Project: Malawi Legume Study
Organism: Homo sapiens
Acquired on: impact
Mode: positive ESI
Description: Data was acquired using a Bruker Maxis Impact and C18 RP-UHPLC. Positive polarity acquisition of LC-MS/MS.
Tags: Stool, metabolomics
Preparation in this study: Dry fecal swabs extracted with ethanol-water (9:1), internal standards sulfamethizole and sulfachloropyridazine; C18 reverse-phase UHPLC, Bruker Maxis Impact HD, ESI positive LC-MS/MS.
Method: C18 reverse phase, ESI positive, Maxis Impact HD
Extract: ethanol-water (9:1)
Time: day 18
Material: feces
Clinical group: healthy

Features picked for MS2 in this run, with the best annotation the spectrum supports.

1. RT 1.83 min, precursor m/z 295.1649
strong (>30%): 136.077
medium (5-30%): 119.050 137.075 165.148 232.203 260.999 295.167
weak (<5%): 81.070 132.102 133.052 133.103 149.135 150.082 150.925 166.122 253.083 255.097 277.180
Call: Likely formula C15H22N2O4 ([M+H]+, ion C15H23N2O4+). Likely class: Carboxylic acids and derivatives. Confidence 0.97.
Peak assignments: 119.050 C8H7O+ | 136.077 C8H10NO+ | 166.122 C10H16NO+ | 295.167 C15H23N2O4+ precursor
Possible structures for C15H22N2O4 [M+H]+ (probability): H-Tyr-Leu-OH, CC(C)CC(NC(=O)C(N)Cc1ccc(O)cc1)C(=O)O 0.14 | CCCCC(NC(=O)C(N)Cc1ccc(O)cc1)C(=O)O 0.04 | something else 0.82

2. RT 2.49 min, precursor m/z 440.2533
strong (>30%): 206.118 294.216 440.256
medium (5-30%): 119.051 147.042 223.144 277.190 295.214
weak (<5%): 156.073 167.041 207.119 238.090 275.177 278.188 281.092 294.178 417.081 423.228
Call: Likely formula C25H33N3O4 ([M+H]+, ion C25H34N3O4+). Confidence 0.93.
Peak assignments: 147.042 C7H5N3O+• | 206.118 C12H16NO2+ | 223.144 C12H19N2O2+ | 277.190 C16H25N2O2+ | 281.092 C16H13N2O3+ | 294.216 C16H28N3O2+ | 295.214 C17H29NO3+• | 423.228 C25H31N2O4+ (NH3 lost) | 440.256 C25H34N3O4+ precursor
Possible structures for C25H33N3O4 [M+H]+ (probability): O=C(C=Cc1ccc(O)cc1)NCCCCNCCCNC(=O)CCc1ccc(O)cc1 (in silico) 0.20 | something else 0.80

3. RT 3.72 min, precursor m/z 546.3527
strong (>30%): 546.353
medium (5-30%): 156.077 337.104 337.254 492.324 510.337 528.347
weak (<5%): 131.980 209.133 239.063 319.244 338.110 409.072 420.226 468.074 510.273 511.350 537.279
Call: The ion is C30H48N3O6+. Likely class: Steroids and steroid derivatives. Confidence 0.96.
Peak assignments: 131.980 C2N2O5+• | 156.077 C6H10N3O2+ | 209.133 C16H17+ | 319.244 C24H31+ | 337.254 C24H33O+ | 420.226 C22H32N2O6+• | 492.324 C30H42N3O3+ (3 H2O lost) | 528.347 C30H46N3O5+ (H2O lost) | 546.353 C30H48N3O6+ precursor

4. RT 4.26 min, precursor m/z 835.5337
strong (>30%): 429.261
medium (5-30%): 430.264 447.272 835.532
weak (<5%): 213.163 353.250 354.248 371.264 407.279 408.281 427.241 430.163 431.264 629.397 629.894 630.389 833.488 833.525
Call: The ion is C48H76NaO10+. Likely class: Steroids and steroid derivatives. Confidence 0.97.
Peak assignments: 429.261 C24H38NaO5+

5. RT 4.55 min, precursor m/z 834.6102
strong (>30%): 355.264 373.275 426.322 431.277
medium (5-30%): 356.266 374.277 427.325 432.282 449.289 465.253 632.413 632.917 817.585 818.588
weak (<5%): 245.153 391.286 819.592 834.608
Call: The ion is C48H84NO10+. Likely class: Steroids and steroid derivatives. Confidence 0.97.
Peak assignments: 355.264 C24H35O2+ | 373.275 C24H37O3+ | 426.322 C24H44NO5+ | 431.277 C26H39O5+ | 449.289 C26H41O6+ | 632.413 C36H58NO8+ | 817.585 C48H81O10+ (NH3 lost) | 818.588 C48H82O10+• | 834.608 C48H84NO10+ precursor

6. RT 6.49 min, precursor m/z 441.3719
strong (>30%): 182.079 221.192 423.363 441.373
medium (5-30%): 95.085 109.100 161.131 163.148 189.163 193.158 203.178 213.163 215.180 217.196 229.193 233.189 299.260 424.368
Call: The ion is C30H49O2+. Likely class: Prenol lipids. Confidence 1.00.
Peak assignments: 95.085 C7H11+ | 109.100 C8H13+ | 163.148 C12H19+ | 189.163 C14H21+ | 193.158 C13H21O+ | 213.163 C16H21+ | 215.180 C16H23+ | 217.196 C16H25+ | 423.363 C30H47O+ (H2O lost) | 441.373 C30H49O2+ precursor

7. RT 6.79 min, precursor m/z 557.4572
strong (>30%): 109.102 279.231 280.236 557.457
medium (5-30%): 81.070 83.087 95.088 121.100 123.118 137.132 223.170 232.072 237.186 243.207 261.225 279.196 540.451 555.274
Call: The ion is C36H61O4+. Likely class: Fatty Acyls. Confidence 1.00.
Peak assignments: 81.070 C6H9+ | 123.118 C9H15+ | 137.132 C10H17+ | 223.170 C14H23O2+ | 237.186 C15H25O2+ | 279.196 C17H27O3+ | 279.231 C18H31O2+ | 557.457 C36H61O4+ precursor

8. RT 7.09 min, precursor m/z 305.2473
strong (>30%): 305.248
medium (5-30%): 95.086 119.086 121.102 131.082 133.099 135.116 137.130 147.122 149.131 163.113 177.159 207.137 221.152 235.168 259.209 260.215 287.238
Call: The ion is C20H33O2+. Confidence 1.00.
Peak assignments: 95.086 C7H11+ | 119.086 C9H11+ | 121.102 C9H13+ | 221.152 C14H21O2+ (C6H12 lost) | 235.168 C15H23O2+ (C5H10 lost) | 260.215 C18H28O+• | 287.238 C20H31O+ (H2O lost) | 305.248 C20H33O2+ precursor

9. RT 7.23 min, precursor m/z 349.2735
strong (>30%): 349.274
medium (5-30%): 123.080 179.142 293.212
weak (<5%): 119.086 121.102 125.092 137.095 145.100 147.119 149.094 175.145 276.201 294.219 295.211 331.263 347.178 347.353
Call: The ion is C22H37O3+. Confidence 1.00.
Peak assignments: 119.086 C9H11+ | 121.102 C9H13+ | 123.080 C8H11O+ | 145.100 C11H13+ | 179.142 C12H19O+ | 293.212 C18H29O3+ (C4H8 lost) | 331.263 C22H35O2+ (H2O lost) | 349.274 C22H37O3+ precursor

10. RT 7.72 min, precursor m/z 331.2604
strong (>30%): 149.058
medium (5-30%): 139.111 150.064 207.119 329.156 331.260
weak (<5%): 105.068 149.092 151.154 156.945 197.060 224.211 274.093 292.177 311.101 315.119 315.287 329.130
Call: The ion is C20H36NaO2+. Another ion of the same compound would help confirm this. Confidence 0.98.
Peak assignments: 139.111 C9H15O+ | 149.058 C7H10NaO2+ | 331.260 C20H36NaO2+ precursor

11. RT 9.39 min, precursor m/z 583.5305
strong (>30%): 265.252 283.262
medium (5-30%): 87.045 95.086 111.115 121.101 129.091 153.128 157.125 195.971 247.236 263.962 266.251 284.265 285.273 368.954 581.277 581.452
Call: The ion is C36H71O5+. Likely class: Fatty Acyls. Confidence 0.98.
Peak assignments: 95.086 C7H11+ | 121.101 C9H13+ | 129.091 C7H13O2+ | 153.128 C10H17O+ | 265.252 C18H33O+ | 283.262 C18H35O2+
Possible structures for C36H70O5 [M+H]+ (probability): 12-(7-hydroxyoctadecanoyloxy)octadecanoic acid, CCCCCCCCCCCC(O)CCCCCC(=O)OC(CCCCCC)CCCCCCCCCCC(=O)O 0.07 | 12-(12-hydroxyoctadecanoyloxy)octadecanoic acid, CCCCCCC(O)CCCCCCCCCCC(=O)OC(CCCCCC)CCCCCCCCCCC(=O)O 0.07 | something else 0.86
